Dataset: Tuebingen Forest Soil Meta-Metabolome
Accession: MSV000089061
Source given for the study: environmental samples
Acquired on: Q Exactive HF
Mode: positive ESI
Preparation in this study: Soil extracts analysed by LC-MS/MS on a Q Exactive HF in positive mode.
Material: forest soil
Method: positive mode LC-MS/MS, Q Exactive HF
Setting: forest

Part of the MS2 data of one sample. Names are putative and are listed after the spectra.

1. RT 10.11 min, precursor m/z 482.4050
Intense, >50%:
89.0601
Moderate, 15-50%:
74.0969, 133.0858
Faint, <15%:
57.0705 [C4H9+], 81.0704 [C6H9+], 95.0858 [C7H11+], 177.1121, 217.1107, 283.1746 [C12H27O7+]
2. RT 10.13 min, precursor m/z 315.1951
Intense, >50%:
187.1117 [C13H15O+], 315.1953 [C20H27O3+ (precursor)]
Moderate, 15-50%:
109.1014 [C8H13+], 147.0804, 149.0961, 161.0961 [C11H13O+], 163.1116 [C11H15O+], 227.1433 [C16H19O+ (C4H8O2 lost)], 269.1896 [C19H25O+ (CH2O2 lost)], 271.2045
Faint, <15%:
81.0704 [C6H9+], 95.0859 [C7H11+], 107.0858 [C8H11+], 121.1014, 133.1013, 147.1166, 171.0808 [C12H11O+], 175.1115 [C12H15O+], 187.0752 [C12H11O2+], 188.1154, 189.1283 [C13H17O+], 197.1321 [C15H17+], 199.1117 [C14H15O+], 213.1273 [C15H17O+], 215.1431 [C15H19O+], 253.1947 [C19H25+ (CH2O3 lost)], 270.1933, 299.2000
3. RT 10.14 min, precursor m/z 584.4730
Intense, >50%:
89.0602 [C4H9O2+]
Moderate, 15-50%:
57.0706 [C4H9+], 71.0861 [C5H11+], 74.0970, 133.0859
Faint, <15%:
60.0451, 73.0656 [C4H9O+], 85.1017 [C6H13+], 87.0445 [C4H7O2+], 90.0635, 95.0860 [C7H11+], 177.1120 [C8H17O4+], 218.1461
4. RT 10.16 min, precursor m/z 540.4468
Intense, >50%:
89.0602
Moderate, 15-50%:
57.0706 [C4H9+], 71.0861 [C5H11+], 74.0970, 133.0860
Faint, <15%:
73.0653 [C4H9O+], 85.1017 [C6H13+], 90.0635, 177.1121
5. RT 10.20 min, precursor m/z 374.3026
Intense, >50%:
374.3034 [C22H41NNaO2+ (precursor)]
Moderate, 15-50%:
74.0970 [C4H12N+], 89.0603, 90.9772, 133.0861, 253.1942
Faint, <15%:
55.0550 [C4H7+], 57.0706 [C4H9+], 62.9828, 69.0704 [C5H9+], 79.0547 [C6H7+], 81.0702 [C6H9+], 93.0702 [C7H9+], 95.0497 [C6H7O+], 95.0860 [C7H11+], 107.0859 [C8H11+], 109.1015 [C8H13+], 121.1012, 123.1166 [C9H15+], 131.0865, 133.1012, 147.1160, 149.0954, 159.1166, 171.1170 [C13H15+], 211.1485, 223.8121, 288.1469
6. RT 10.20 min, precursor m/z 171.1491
Intense, >50%:
72.0450 [C3H6NO+ (C6H13N lost)], 89.0714 [C3H9N2O+ (C6H10 lost)], 132.0807, 171.1494 [C9H19N2O+ (precursor)]
Moderate, 15-50%:
57.0342 [C3H5O+], 83.0860 [C6H11+ (C3H8N2O lost)], 90.9037, 100.1122 [C6H14N+ (C3H5NO lost)], 118.0655, 131.0856, 131.9298, 145.0884, 146.0809, 149.9405, 159.1040
Faint, <15%:
55.0549 [C4H7+], 57.0705 [C4H9+], 72.0814 [C4H10N+ (C5H9NO lost)], 81.0704 [C6H9+ (C3H10N2O lost)], 87.0442, 117.0697, 128.1430 [C8H18N+ (HNCO lost)], 129.0700, 143.0854, 145.1011, 156.0926, 158.0961, 158.1096
7. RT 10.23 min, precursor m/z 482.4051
Intense, >50%:
89.0602
Moderate, 15-50%:
74.0970, 133.0860, 240.2323 [C15H30NO+]
Faint, <15%:
57.0706 [C4H9+], 71.0861 [C5H11+], 81.0704 [C6H9+], 90.0634, 177.1123, 216.9459, 216.9712, 283.1747 [C12H27O7+]
8. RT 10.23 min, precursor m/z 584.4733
Intense, >50%:
74.0970, 89.0602 [C4H9O2+], 133.0860
Faint, <15%:
57.0706 [C4H9+], 60.0450, 69.0703 [C5H9+], 71.0861 [C5H11+], 81.0704 [C6H9+], 87.0443 [C4H7O2+], 93.0704 [C7H9+], 95.0858 [C7H11+], 105.0698 [C8H9+], 107.0858 [C8H11+], 109.1015 [C8H13+], 121.1013, 145.1015, 147.1169, 177.1121 [C8H17O4+]

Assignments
1 (482.4050): Composition C25H56NO7+; not identified further. Likely class: Organooxygen compounds. Estimated probability 0.95.
2 (315.1951): Composition C20H27O3+; not identified further. Estimated probability 1.00.
3 (584.4730): Composition C30H66NO9+; not identified further. Estimated probability 0.97.
4 (540.4468): Likely formula C28H58O8 ([M+NH4]+, ion C28H62NO8+). Estimated probability 0.91.
Ranked candidates for C28H58O8 [M+NH4]+: CCCCCCCCCCCCCCOCCOCCOCCOCCOCCOCCOCCO 38% | CCCCCCCCCCCCC(C)OCCOCCOCCOCCOCCOCCOCCO (in silico) 8% | other 54%
5 (374.3026): Composition C22H41NNaO2+; not identified further. Another ion of the same compound would help confirm this. Estimated probability 0.91.
6 (171.1491): Likely formula C9H18N2O ([M+H]+, ion C9H19N2O+).
7 (482.4051): Composition C25H56NO7+; not identified further. Estimated probability 0.95.
8 (584.4733): Composition C30H66NO9+; not identified further. Estimated probability 0.97.
